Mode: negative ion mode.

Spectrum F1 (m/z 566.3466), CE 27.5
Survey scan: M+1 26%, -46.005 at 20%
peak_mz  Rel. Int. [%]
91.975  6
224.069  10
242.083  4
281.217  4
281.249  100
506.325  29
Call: LPC 18:1, C26H52NO7P, [M+HCOO]-; lysophosphatidylcholine by its class-specific fragments. The chain is known only by its carbons and double bonds. Elutes at 3.8 min.
Peak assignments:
506.325 = C25H49NO7P- (loss of C2H4O2)
281.249 = C18H33O2-
224.069 = C7H15NO5P-

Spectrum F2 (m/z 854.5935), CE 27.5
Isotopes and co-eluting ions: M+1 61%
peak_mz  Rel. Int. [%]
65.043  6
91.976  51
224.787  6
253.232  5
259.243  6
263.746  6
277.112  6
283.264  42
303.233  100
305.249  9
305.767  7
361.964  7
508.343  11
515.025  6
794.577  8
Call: Head-group and chain ions give phosphatidylcholine: PC 18:0_20:4, C46H84NO8P, [M+HCOO]-. Double-bond positions are not determined. Elutes at 11.8 min.
Peak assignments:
508.343 = C25H51NO7P-
305.249 = C20H33O2-
303.233 = C20H31O2-
283.264 = C18H35O2-
259.243 = C19H31-

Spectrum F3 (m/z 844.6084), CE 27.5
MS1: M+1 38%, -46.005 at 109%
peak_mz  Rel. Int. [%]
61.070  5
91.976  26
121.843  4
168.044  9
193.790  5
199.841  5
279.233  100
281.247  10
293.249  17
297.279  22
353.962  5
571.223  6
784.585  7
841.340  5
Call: phosphatidylcholine; PC 18:2_19:0; C45H86NO8P; [M+HCOO]-. Chain lengths come from the fragments; sn-positions and double-bond positions are open. Elutes at 12.7 min.
Peak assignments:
784.585 = C44H83NO8P- (loss of C2H4O2)
297.279 = C19H37O2-
293.249 = C19H33O2-
281.247 = C18H33O2-
279.233 = C18H31O2-
168.044 = C4H11NO4P-

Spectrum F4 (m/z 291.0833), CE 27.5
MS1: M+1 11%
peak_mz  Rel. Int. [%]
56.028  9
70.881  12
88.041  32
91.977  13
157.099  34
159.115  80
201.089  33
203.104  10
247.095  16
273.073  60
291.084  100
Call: C10H16N2O8, [M-H]-: EDTA or an isomer (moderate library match). OC(=O)CN(CCN(CC(=O)O)CC(=O)O)CC(=O)O. (Organic acids and derivatives > Carboxylic acids and derivatives). Elutes at 2.3 min.
Peak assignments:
291.084 = C10H15N2O8- (precursor)
273.073 = C10H13N2O7- (loss of H2O)
247.095 = C9H15N2O6- (loss of CO2)
203.104 = C8H15N2O4- (loss of C2O4)
201.089 = C8H13N2O4- (loss of C2H2O4)
159.115 = C7H15N2O2-
157.099 = C7H13N2O2-
88.041 = C3H6NO2-

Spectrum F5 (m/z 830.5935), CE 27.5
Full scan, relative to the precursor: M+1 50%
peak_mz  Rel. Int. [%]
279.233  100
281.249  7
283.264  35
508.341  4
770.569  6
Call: Head-group and chain ions give phosphatidylcholine: PC 18:0_18:2, C44H84NO8P, [M+HCOO]-. Double-bond positions are not determined. Elutes at 11.9 min.
Peak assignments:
770.569 = C43H81NO8P- (loss of C2H4O2)
508.341 = C25H51NO7P-
283.264 = C18H35O2-
281.249 = C18H33O2-
279.233 = C18H31O2-

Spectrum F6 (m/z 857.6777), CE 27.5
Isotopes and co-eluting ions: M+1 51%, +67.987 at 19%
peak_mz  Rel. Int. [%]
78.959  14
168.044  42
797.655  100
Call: SM 42:2;O2, C47H93N2O6P, [M+HCOO]-; sphingomyelin by its class-specific fragments. Sum composition; the individual chains are not resolved. Elutes at 15.4 min.
Peak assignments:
797.655 = C46H90N2O6P- (loss of C2H4O2)
168.044 = C4H11NO4P-
78.959 = O3P-

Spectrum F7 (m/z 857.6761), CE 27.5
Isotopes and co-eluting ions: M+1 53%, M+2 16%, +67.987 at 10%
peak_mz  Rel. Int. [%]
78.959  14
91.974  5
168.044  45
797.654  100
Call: SM 42:2;O2, C47H93N2O6P, [M+HCOO]-; sphingomyelin by its class-specific fragments. Elutes at 14.9 min.
Peak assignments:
797.654 = C46H90N2O6P- (loss of C2H4O2)
168.044 = C4H11NO4P-
78.959 = O3P-

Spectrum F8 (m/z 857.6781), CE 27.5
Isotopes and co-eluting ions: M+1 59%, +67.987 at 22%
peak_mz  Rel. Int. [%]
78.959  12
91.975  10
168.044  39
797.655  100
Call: SM 42:2;O2, C47H93N2O6P, [M+HCOO]-; sphingomyelin by its class-specific fragments. Only the total of carbons and double bonds is known. Elutes at 15.8 min.
Peak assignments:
797.655 = C46H90N2O6P- (loss of C2H4O2)
168.044 = C4H11NO4P-
78.959 = O3P-

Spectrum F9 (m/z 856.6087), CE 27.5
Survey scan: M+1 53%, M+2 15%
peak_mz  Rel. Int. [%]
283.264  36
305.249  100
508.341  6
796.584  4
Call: PC 18:0_20:3, C46H86NO8P, [M+HCOO]-; phosphatidylcholine by its class-specific fragments. Elutes at 12.5 min.
Peak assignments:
796.584 = C45H83NO8P- (loss of C2H4O2)
508.341 = C25H51NO7P-
305.249 = C20H33O2-
283.264 = C18H35O2-

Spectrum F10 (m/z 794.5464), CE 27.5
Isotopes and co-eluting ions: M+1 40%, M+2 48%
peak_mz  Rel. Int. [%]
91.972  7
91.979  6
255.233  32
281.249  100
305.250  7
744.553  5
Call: Not annotated. Elutes at 10.6 min.

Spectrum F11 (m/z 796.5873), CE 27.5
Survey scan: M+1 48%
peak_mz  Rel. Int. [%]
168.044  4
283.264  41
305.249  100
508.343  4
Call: Likely formula C45H84NO8P ([M-H]-, ion C45H83NO8P-). Likely class: Glycerophospholipids. (p = 1.00). Elutes at 12.6 min.
Possible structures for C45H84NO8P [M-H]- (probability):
CCCCCCCCC=CCC=CCC=CCCCC(=O)OC(COC(=O)CCCCCCCCCCCCCCCCC)COP(=O)(O)OCCN(C)C 22%
CCCCCCCCC=CCC=CCC=CCCCC(=O)OCC(COP(=O)(O)OCCN(C)C)OC(=O)CCCCCCCCCCCCCCCCC 6%
something else 72%
Peak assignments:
508.343 = C25H51NO7P-
305.249 = C20H33O2-
283.264 = C18H35O2-
168.044 = C4H11NO4P-

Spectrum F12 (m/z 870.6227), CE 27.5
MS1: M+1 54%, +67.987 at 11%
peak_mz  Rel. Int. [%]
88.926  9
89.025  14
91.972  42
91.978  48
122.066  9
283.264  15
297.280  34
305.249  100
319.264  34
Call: Likely formula C47H88NO8P ([M+HCOO]-, ion C48H89NO10P-). Likely class: Glycerophospholipids. (p = 0.96). Elutes at 13.1 min.
Peak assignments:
319.264 = C21H35O2-
305.249 = C20H33O2-
297.280 = C19H37O2-
283.264 = C18H35O2-
89.025 = C3H5O3-

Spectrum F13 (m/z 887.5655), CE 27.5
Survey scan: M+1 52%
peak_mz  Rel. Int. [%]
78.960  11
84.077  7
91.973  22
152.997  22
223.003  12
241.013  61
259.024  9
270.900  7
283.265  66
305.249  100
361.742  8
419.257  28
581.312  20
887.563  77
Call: Level 3: PI 18:0_20:3 | C47H85O13P | [M-H]-. Elutes at 11.3 min.
Peak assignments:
887.563 = C47H84O13P- (precursor)
581.312 = C27H50O11P-
305.249 = C20H33O2-
283.265 = C18H35O2-
241.013 = C6H10O8P-
152.997 = C3H6O5P-
78.960 = O3P-

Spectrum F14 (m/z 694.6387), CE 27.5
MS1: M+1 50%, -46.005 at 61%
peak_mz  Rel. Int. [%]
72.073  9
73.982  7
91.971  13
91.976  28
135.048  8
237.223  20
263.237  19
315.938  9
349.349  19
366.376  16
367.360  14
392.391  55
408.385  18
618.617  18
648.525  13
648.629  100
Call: The ion is C43H84NO5-. Likely class: Sphingolipids. (p = 1.00). Elutes at 18.1 min.
Peak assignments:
648.629 = C42H82NO3- (loss of CH2O2)
618.617 = C41H80NO2- (loss of C2H4O3)
408.385 = C26H50NO2-
392.391 = C26H50NO-
367.360 = C24H47O2-
366.376 = C24H48NO-
349.349 = C24H45O-
263.237 = C18H31O-
237.223 = C16H29O-

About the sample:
Source: Mus musculus
Instrument: Thermo Q Exactive Orbitrap
Sample metadata: medium: linoleic acid-enriched diet; material: blood plasma; treatment: vehicle; chromatography: Reversed phase; Thermo Acclaim C30 (150 x 2.1mm,3um); sample source: Plasma
Data set: Diet modulates the protective effects of dimethyl fumarate mediated by the immunometabolic neutrophil receptor HCA2 - Lipidomics
